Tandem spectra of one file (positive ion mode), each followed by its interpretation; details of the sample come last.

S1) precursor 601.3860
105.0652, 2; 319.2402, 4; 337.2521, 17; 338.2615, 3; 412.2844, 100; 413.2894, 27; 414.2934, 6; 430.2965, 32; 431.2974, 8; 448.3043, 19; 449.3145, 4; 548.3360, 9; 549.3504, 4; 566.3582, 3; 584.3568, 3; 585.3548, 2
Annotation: Ion C34H53N2O7+, likely [M+NH4]+ of C34H49NO7; structure open. Class: Steroids and steroid derivatives. Retention 20.9 min.
Peak formulas, by exact mass: 337.2521 = C24H33O+; 412.2844 = C26H38NO3+ (loss of C8H15NO4); 430.2965 = C26H40NO4+ (loss of C8H13NO3); 448.3043 = C26H42NO5+ (loss of C8H11NO2); 548.3360 = C34H46NO5+ (loss of 2 H2O + NH3); 549.3504 = C30H49N2O7+ (loss of C4H4)
Possible structures for C34H49NO7 [M+NH4]+ (probability): CC(CCC(=O)NCC(=O)O)C1CCC2C3C(O)CC4CC(OC(=O)Cc5ccccc5)CCC4(C)C3CC(O)C12C (in silico) (0.09); CC(CCC(=O)NCC(=O)O)C1CCC2C3C(O)CC4CC(O)CCC4(C)C3CC(OC(=O)Cc3ccccc3)C12C (in silico) (0.05); something else (0.86)

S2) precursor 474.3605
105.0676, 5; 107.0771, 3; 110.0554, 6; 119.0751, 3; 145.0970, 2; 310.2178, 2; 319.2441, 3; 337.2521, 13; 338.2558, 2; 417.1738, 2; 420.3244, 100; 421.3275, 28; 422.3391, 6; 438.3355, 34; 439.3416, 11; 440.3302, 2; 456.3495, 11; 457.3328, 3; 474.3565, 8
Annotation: The ion is C29H48NO4+. Class: Steroids and steroid derivatives. Retention 21.2 min.
Peak formulas, by exact mass: 105.0676 = C8H9+; 420.3244 = C29H42NO+ (loss of 3 H2O); 438.3355 = C29H44NO2+ (loss of 2 H2O); 456.3495 = C29H46NO3+ (loss of H2O); 474.3565 = C29H48NO4+ precursor

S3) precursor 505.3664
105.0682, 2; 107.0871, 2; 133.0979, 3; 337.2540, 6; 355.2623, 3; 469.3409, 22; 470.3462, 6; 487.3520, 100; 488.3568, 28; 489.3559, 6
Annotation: Tentative composition C29H49N2O5+. Class: Steroids and steroid derivatives. Retention 21.5 min.
Peak formulas, by exact mass: 469.3409 = C29H45N2O3+ (loss of 2 H2O); 487.3520 = C29H47N2O4+ (loss of H2O)

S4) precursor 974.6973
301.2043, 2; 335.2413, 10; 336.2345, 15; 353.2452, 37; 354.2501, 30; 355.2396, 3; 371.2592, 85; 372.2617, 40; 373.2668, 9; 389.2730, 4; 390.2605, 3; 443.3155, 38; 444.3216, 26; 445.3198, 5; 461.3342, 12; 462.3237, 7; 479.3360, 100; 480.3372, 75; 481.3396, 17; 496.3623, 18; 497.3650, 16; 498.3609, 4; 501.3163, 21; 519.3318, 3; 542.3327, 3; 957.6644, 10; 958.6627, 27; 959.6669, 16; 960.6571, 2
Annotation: Ion C56H96NO12+, likely [2M+NH4]+ of C28H46O6; structure open. Class: Steroids and steroid derivatives. Another ion of the same compound would help confirm this. Retention 21.9 min.
Peak formulas, by exact mass: 335.2413 = C17H35O6+; 336.2345 = C16H34NO6+; 353.2452 = C24H33O2+; 354.2501 = C16H36NO7+; 443.3155 = C28H43O4+; 444.3216 = C31H42NO+; 462.3237 = C27H44NO5+; 479.3360 = C28H47O6+; 496.3623 = C28H50NO6+; 957.6644 = C56H93O12+ (loss of NH3); 958.6627 = C55H92NO12+ (loss of CH4)

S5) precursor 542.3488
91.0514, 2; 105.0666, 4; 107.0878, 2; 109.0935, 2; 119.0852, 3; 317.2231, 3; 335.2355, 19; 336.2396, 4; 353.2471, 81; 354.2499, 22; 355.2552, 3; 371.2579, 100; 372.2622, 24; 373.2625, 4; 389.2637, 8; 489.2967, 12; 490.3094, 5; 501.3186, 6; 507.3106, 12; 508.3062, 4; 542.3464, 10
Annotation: Ion C32H48NO6+, likely [M+NH4]+ of C32H44O6; structure open. Class: Steroids and steroid derivatives. Retention 21.9 min.
Peak formulas, by exact mass: 335.2355 = C24H31O+; 353.2471 = C24H33O2+ (loss of C8H15NO4); 371.2579 = C24H35O3+ (loss of C8H13NO3); 389.2637 = C24H37O4+ (loss of C8H11NO2); 489.2967 = C32H41O4+ (loss of 2 H2O + NH3); 490.3094 = C28H44NO6+ (loss of C4H4); 501.3186 = C30H45O6+ (loss of C2H3N); 507.3106 = C32H43O5+ (loss of H2O + NH3); 508.3062 = C31H42NO5+ (loss of CH6O); 542.3464 = C32H48NO6+ precursor

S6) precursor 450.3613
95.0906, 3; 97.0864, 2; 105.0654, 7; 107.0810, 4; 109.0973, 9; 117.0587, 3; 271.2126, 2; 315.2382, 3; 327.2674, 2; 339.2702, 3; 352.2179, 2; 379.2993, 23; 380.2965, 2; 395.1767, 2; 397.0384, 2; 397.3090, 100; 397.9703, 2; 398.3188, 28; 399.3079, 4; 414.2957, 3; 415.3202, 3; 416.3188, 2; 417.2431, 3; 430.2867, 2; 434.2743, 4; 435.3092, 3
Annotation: Ion C27H48NO4+, likely [M+NH4]+ of C27H44O4; structure open. Class: Steroids and steroid derivatives. Retention 22.3 min.
Peak formulas, by exact mass: 379.2993 = C27H39O+ (loss of H9NO3); 397.3090 = C27H41O2+ (loss of 2 H2O + NH3)
Possible structures for C27H44O4 [M+NH4]+ (probability): 3beta,7alpha-Dihydroxy-5-cholestenoate, CC(CCCC(C)C1CCC2C3C(O)C=C4CC(O)CCC4(C)C3CCC12C)C(=O)O (0.24); CC12CCC3C(C(CCCCCCCC(=O)O)CC4CC(=O)CCC43C)C1CCC2O (0.05); something else (0.71)

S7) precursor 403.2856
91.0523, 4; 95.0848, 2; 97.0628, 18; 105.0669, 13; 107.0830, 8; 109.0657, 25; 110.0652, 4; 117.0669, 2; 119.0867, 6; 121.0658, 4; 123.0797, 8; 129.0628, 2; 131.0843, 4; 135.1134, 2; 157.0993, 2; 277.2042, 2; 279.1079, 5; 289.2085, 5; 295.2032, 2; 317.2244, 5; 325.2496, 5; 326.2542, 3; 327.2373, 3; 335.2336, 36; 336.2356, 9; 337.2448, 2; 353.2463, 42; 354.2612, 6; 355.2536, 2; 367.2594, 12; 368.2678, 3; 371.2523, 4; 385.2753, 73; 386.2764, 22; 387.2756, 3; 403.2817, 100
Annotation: Tentative composition C25H39O4+. Retention 22.7 min.
Peak formulas, by exact mass: 91.0523 = C7H7+; 97.0628 = C6H9O+; 109.0657 = C7H9O+; 119.0867 = C9H11+; 121.0658 = C8H9O+; 123.0797 = C8H11O+; 131.0843 = C10H11+; 317.2244 = C24H29+ (loss of CH10O4); 325.2496 = C23H33O+ (loss of C2H6O3); 335.2336 = C24H31O+ (loss of CH8O3); 353.2463 = C24H33O2+ (loss of CH6O2); 367.2594 = C25H35O2+ (loss of 2 H2O); 371.2523 = C24H35O3+ (loss of CH4O); 385.2753 = C25H37O3+ (loss of H2O); 403.2817 = C25H39O4+ precursor

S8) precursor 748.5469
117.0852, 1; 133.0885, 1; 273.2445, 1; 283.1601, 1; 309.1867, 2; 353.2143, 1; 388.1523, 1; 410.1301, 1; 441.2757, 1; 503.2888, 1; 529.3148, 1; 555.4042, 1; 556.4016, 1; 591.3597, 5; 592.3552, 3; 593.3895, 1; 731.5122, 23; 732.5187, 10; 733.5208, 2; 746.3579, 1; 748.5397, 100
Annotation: Ion C36H78NO14+, likely [M+NH4]+ of C36H74O14; structure open. Class: Organooxygen compounds. Retention 22.9 min.
Peak formulas, by exact mass: 591.3597 = C26H55O14+ (loss of C10H23N); 592.3552 = C25H54NO14+ (loss of C11H24); 731.5122 = C36H75O14+ (loss of NH3); 748.5397 = C36H78NO14+ precursor
Possible structures for C36H74O14 [M+NH4]+ (probability): CCCCCCCCCCOCCOCCOCCOCCOCCOCCOCCOCCOCCOCCOCCOCCOCCO (0.46); something else (0.54)

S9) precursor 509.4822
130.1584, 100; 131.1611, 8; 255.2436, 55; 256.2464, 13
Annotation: The ion is C30H61N4O2+. Retention 23.0 min.
Peak formulas, by exact mass: 130.1584 = C8H20N+; 255.2436 = C15H31N2O+

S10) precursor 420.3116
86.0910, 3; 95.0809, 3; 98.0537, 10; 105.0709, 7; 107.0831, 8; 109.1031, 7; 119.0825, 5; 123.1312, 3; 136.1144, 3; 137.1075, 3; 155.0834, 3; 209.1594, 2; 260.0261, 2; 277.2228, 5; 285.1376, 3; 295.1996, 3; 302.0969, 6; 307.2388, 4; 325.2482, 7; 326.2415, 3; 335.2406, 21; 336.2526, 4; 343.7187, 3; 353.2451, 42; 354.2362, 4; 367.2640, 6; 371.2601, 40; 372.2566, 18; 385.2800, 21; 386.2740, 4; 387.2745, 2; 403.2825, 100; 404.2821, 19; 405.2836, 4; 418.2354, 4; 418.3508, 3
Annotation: The ion is C25H42NO4+. Retention 24.1 min.
Peak formulas, by exact mass: 105.0709 = C8H9+; 325.2482 = C23H33O+ (loss of C2H9NO3); 353.2451 = C24H33O2+ (loss of CH9NO2); 367.2640 = C25H35O2+ (loss of 2 H2O + NH3); 371.2601 = C24H35O3+ (loss of CH7NO); 403.2825 = C25H39O4+ (loss of NH3); 404.2821 = C24H38NO4+ (loss of CH4)

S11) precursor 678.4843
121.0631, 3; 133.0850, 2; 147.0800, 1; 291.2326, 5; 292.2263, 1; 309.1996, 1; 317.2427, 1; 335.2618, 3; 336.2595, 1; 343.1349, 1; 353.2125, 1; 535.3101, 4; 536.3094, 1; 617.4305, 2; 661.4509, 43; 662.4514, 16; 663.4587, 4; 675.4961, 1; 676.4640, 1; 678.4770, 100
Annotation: The ion is C35H68NO11+. Retention 25.0 min.
Peak formulas, by exact mass: 121.0631 = C8H9O+; 291.2326 = C19H31O2+; 535.3101 = C26H47O11+ (loss of C9H21N); 661.4509 = C35H65O11+ (loss of NH3); 678.4770 = C35H68NO11+ precursor

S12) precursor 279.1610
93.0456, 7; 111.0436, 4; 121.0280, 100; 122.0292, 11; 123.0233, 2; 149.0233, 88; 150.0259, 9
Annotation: [M+H]+ of Dibutyl phthalate (C16H22O4); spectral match. CCCCOC(=O)c1ccccc1C(=O)OCCCC The isomer Diisobutyl phthalate (CC(C)COC(=O)c1ccccc1C(=O)OCC(C)C) fits about as well. Belongs to Benzenoids > Benzene and substituted derivatives. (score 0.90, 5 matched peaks). Retention 25.0 min.
Peak formulas, by exact mass: 111.0436 = C6H7O2+ (loss of C10H16O2); 121.0280 = C7H5O2+ (loss of C9H18O2); 149.0233 = C8H5O3+ (loss of C8H18O)

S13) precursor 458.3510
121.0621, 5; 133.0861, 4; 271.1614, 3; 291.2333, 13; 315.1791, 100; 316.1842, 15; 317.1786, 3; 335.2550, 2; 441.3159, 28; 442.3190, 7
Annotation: Ion C25H48NO6+, likely [M+NH4]+ of C25H44O6; structure open. Retention 25.4 min.
Peak formulas, by exact mass: 315.1791 = C16H27O6+ (loss of C9H21N); 441.3159 = C25H45O6+ (loss of NH3)
Possible structures for C25H44O6 [M+NH4]+ (probability): CCCCCCC(C)(C)c1ccc(OCCOCCOCCOCCOCCO)cc1 (0.26); CCCCCCCCCc1ccc(OCCOCCOCCOCCOCCO)cc1 (0.11); CCCCCC(C)(CC)c1ccc(OCCOCCOCCOCCOCCO)cc1 (0.04); something else (0.59)

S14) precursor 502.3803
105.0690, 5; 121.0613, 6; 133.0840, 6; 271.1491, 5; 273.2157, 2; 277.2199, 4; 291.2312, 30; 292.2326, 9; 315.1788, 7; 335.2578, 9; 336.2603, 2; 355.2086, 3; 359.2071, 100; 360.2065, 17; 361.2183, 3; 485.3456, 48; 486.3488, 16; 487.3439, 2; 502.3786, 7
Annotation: Ion C27H52NO7+, likely [M+NH4]+ of C27H48O7; structure open. Retention 25.5 min.
Peak formulas, by exact mass: 105.0690 = C8H9+; 315.1788 = C16H27O6+ (loss of C11H25NO); 359.2071 = C18H31O7+ (loss of C9H21N); 485.3456 = C27H49O7+ (loss of NH3)
Possible structures for C27H48O7 [M+NH4]+ (probability): CCCCCCC(C)(C)c1ccc(OCCOCCOCCOCCOCCOCCO)cc1 (0.16); CCCCCCCCCc1ccc(OCCOCCOCCOCCOCCOCCO)cc1 (0.04); something else (0.80)

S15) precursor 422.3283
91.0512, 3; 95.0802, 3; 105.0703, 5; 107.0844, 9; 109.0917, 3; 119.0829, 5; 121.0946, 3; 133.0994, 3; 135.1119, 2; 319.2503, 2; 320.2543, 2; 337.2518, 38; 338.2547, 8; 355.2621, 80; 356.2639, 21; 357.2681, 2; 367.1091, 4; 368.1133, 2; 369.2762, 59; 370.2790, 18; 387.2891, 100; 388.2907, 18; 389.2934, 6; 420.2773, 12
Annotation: Ion C25H44NO4+, likely [M+NH4]+ of C25H40O4; structure open. Class: Steroids and steroid derivatives. Retention 25.7 min.
Peak formulas, by exact mass: 105.0703 = C8H9+; 107.0844 = C8H11+; 337.2518 = C24H33O+ (loss of CH11NO3); 355.2621 = C24H35O2+ (loss of CH9NO2); 369.2762 = C25H37O2+ (loss of 2 H2O + NH3); 387.2891 = C25H39O3+ (loss of H2O + NH3)
Possible structures for C25H40O4 [M+NH4]+ (probability): COC(=O)CCC(C)C1CCC2C3CCC4CC(=O)CCC4(C)C3CC(O)C12C (0.24); 7b-Hydroxy-3-oxo-5b-cholan-24-oate, COC(=O)CCC(C)C1CCC2C3C(O)CC4CC(=O)CCC4(C)C3CCC12C (0.09); COC(=O)CCC(C)C1CCC2C3CCC4CC(O)CCC4(C)C3C3OC3C12C (0.08); COC(=O)CCC(C)C1CCC2C3CCC4CC(O)CCC4(C)C34OC4CC12C (0.06); something else (0.53)

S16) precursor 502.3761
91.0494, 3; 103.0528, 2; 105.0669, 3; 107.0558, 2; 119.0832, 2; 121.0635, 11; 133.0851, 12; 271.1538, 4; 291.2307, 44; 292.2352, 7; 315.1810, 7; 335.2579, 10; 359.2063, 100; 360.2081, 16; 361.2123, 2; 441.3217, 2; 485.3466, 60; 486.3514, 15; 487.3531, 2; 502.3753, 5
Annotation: Ion C27H52NO7+, likely [M+NH4]+ of C27H48O7; structure open. Retention 25.8 min.
Peak formulas, by exact mass: 121.0635 = C8H9O+; 271.1538 = C14H23O5+; 315.1810 = C16H27O6+ (loss of C11H25NO); 359.2063 = C18H31O7+ (loss of C9H21N); 485.3466 = C27H49O7+ (loss of NH3); 502.3753 = C27H52NO7+ precursor
Possible structures for C27H48O7 [M+NH4]+ (probability): CCCCCCC(C)(C)c1ccc(OCCOCCOCCOCCOCCOCCO)cc1 (0.16); CCCCCCCCCc1ccc(OCCOCCOCCOCCOCCOCCO)cc1 (0.04); something else (0.80)

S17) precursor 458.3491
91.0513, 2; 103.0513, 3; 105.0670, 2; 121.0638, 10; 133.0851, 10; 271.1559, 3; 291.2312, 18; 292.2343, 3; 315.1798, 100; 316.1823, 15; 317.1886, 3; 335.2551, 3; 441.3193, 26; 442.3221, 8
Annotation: Ion C25H48NO6+, likely [M+NH4]+ of C25H44O6; structure open. Retention 25.9 min.
Peak formulas, by exact mass: 121.0638 = C8H9O+; 315.1798 = C16H27O6+ (loss of C9H21N); 441.3193 = C25H45O6+ (loss of NH3)
Possible structures for C25H44O6 [M+NH4]+ (probability): CCCCCCC(C)(C)c1ccc(OCCOCCOCCOCCOCCO)cc1 (0.26); CCCCCCCCCc1ccc(OCCOCCOCCOCCOCCO)cc1 (0.11); CCCCCC(C)(CC)c1ccc(OCCOCCOCCOCCOCCO)cc1 (0.04); something else (0.59)

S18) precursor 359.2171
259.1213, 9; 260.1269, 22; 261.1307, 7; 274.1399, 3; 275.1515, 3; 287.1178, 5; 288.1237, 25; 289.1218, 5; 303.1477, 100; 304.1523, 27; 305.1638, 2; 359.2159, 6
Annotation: The ion is C24H27N2O+. Retention 26.2 min.
Peak formulas, by exact mass: 259.1213 = C18H15N2+ (loss of C6H12O); 287.1178 = C19H15N2O+ (loss of C5H12); 303.1477 = C20H19N2O+ (loss of C4H8)

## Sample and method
Organism or sample type: Streptomyces
Acquired on: micrOTOF-Q II
Preparation in this study: Cultivation in A1 liquid medium, ethyl acetate extraction, LC-MS on micrOTOF-Q II.
Study design: Marine bacteria isolated from Brazilian waters were grown in A1 liquid medium and extracted with ethyl acetate. The design compares different isolates against a medium-only control.
Sample: strain: BRB-033; material: bacterial culture extract; method: micrOTOF-Q II; medium: A1 liquid medium; extract: ethyl acetate
Dataset: Marine Bacteria from Sao / Brazil
Accession: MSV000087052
